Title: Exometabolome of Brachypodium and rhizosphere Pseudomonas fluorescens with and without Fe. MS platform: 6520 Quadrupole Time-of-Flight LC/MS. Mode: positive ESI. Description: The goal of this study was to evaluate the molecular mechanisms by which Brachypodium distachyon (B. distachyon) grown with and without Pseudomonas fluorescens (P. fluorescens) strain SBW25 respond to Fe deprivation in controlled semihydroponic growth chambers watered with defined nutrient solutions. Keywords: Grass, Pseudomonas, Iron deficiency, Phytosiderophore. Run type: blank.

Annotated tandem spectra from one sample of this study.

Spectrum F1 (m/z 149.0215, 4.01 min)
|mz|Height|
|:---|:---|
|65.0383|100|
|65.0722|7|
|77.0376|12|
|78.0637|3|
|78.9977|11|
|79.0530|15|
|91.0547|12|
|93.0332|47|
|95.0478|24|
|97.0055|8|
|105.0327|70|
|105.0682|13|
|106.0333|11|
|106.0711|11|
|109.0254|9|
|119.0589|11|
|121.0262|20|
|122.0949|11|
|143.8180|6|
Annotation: The ion is C8H5O3+. (p = 0.95).
Fragment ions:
- m/z 65.0383 C5H5+ (C3O3 lost)
- m/z 77.0376 C6H5+ (C2O3 lost)
- m/z 93.0332 C6H5O+ (C2O2 lost)
- m/z 105.0327 C7H5O+ (CO2 lost)

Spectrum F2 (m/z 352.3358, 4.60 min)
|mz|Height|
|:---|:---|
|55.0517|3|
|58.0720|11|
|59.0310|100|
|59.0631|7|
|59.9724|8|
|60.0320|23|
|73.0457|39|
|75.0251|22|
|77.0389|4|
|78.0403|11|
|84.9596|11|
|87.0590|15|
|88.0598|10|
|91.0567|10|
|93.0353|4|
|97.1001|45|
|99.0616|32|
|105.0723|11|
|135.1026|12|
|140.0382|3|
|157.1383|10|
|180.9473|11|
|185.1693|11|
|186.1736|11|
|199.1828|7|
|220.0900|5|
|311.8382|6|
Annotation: Unknown.

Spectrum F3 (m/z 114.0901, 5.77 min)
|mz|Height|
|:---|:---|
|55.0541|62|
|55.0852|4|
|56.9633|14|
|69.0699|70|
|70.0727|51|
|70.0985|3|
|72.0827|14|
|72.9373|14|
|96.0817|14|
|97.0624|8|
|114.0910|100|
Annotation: The ion is C6H12NO+. (p = 0.96).
Fragment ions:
- m/z 55.0541 C4H7+ (C2H5NO lost)
- m/z 69.0699 C5H9+ (CH3NO lost)
- m/z 114.0910 C6H12NO+ (precursor)

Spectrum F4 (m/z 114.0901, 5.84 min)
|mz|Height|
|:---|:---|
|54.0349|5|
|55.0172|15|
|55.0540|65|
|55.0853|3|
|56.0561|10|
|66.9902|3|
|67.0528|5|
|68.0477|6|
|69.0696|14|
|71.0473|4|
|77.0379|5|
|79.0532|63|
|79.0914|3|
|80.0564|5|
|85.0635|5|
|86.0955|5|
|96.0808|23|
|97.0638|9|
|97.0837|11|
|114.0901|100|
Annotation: The ion is C6H12NO+. (p = 1.00).
Fragment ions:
- m/z 55.0172 C3H3O+ (C3H9N lost)
- m/z 55.0540 C4H7+ (C2H5NO lost)
- m/z 67.0528 C5H7+ (CH5NO lost)
- m/z 69.0696 C5H9+ (CH3NO lost)
- m/z 79.0532 C6H7+ (H2O + NH3 lost)
- m/z 85.0635 C5H9O+ (CH3N lost)
- m/z 86.0955 C5H12N+ (CO lost)
- m/z 96.0808 C6H10N+ (H2O lost)
- m/z 97.0638 C6H9O+ (NH3 lost)
- m/z 114.0901 C6H12NO+ (precursor)

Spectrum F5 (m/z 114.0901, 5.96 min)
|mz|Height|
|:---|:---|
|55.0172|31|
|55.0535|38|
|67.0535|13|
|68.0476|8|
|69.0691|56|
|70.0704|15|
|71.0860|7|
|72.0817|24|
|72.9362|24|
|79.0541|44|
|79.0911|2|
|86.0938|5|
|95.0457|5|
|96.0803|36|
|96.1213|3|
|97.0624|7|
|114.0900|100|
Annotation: The ion is C6H12NO+. (p = 1.00).
Fragment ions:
- m/z 55.0172 C3H3O+ (C3H9N lost)
- m/z 55.0535 C4H7+ (C2H5NO lost)
- m/z 67.0535 C5H7+ (CH5NO lost)
- m/z 69.0691 C5H9+ (CH3NO lost)
- m/z 79.0541 C6H7+ (H2O + NH3 lost)
- m/z 96.0803 C6H10N+ (H2O lost)
- m/z 114.0900 C6H12NO+ (precursor)

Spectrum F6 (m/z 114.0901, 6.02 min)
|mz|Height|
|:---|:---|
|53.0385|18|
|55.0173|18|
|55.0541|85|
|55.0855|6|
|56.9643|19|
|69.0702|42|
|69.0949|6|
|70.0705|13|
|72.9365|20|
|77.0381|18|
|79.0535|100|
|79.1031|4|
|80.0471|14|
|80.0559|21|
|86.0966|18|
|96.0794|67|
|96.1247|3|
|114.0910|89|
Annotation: The ion is C6H12NO+. (p = 1.00).
Fragment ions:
- m/z 53.0385 C4H5+ (C2H7NO lost)
- m/z 55.0173 C3H3O+ (C3H9N lost)
- m/z 55.0541 C4H7+ (C2H5NO lost)
- m/z 69.0702 C5H9+ (CH3NO lost)
- m/z 79.0535 C6H7+ (H2O + NH3 lost)
- m/z 86.0966 C5H12N+ (CO lost)
- m/z 96.0794 C6H10N+ (H2O lost)
- m/z 114.0910 C6H12NO+ (precursor)

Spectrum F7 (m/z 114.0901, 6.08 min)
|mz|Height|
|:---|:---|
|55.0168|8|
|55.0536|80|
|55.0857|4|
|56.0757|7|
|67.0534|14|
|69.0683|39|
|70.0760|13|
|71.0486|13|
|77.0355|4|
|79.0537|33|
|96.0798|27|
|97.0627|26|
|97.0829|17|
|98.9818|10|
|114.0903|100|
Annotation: The ion is C6H12NO+. (p = 1.00).
Fragment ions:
- m/z 55.0168 C3H3O+ (C3H9N lost)
- m/z 55.0536 C4H7+ (C2H5NO lost)
- m/z 67.0534 C5H7+ (CH5NO lost)
- m/z 69.0683 C5H9+ (CH3NO lost)
- m/z 71.0486 C4H7O+ (C2H5N lost)
- m/z 79.0537 C6H7+ (H2O + NH3 lost)
- m/z 96.0798 C6H10N+ (H2O lost)
- m/z 114.0903 C6H12NO+ (precursor)

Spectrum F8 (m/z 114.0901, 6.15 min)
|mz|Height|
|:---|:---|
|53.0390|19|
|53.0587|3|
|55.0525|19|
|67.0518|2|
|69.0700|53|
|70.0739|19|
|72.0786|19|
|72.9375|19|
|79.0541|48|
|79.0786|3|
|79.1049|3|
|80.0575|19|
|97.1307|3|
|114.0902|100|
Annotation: The ion is C6H12NO+. (p = 0.98).
Fragment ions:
- m/z 53.0390 C4H5+ (C2H7NO lost)
- m/z 69.0700 C5H9+ (CH3NO lost)
- m/z 79.0541 C6H7+ (H2O + NH3 lost)
- m/z 114.0902 C6H12NO+ (precursor)

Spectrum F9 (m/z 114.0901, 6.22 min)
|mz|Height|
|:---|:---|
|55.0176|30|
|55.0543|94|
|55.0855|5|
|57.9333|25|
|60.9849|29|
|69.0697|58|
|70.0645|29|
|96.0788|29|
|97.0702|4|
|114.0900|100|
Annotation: The ion is C6H12NO+. (p = 1.00).
Candidates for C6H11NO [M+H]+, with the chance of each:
- Caprolactam, OC1=NCCCCC1 (0.28)
- other (0.72)
Fragment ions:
- m/z 55.0176 C3H3O+ (C3H9N lost)
- m/z 55.0543 C4H7+ (C2H5NO lost)
- m/z 69.0697 C5H9+ (CH3NO lost)
- m/z 70.0645 C4H8N+ (C2H4O lost)
- m/z 114.0900 C6H12NO+ (precursor)

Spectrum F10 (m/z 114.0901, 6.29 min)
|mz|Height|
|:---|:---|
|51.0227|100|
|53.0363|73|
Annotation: The ion is C6H12NO+. (p = 0.96).
Fragment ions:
- m/z 51.0227 C4H3+ (C2H9NO lost)

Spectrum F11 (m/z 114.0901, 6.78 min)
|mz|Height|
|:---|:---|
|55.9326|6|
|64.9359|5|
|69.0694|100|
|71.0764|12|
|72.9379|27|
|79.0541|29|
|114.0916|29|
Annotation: The ion is C6H12NO+. (p = 1.00).
Fragment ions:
- m/z 69.0694 C5H9+ (CH3NO lost)
- m/z 79.0541 C6H7+ (H2O + NH3 lost)
- m/z 114.0916 C6H12NO+ (precursor)

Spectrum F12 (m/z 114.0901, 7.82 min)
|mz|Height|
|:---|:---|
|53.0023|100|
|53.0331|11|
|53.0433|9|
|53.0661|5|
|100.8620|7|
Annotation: The ion is C6H12NO+. (p = 0.98).
Fragment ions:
- m/z 53.0023 C3HO+ (C3H11N lost)
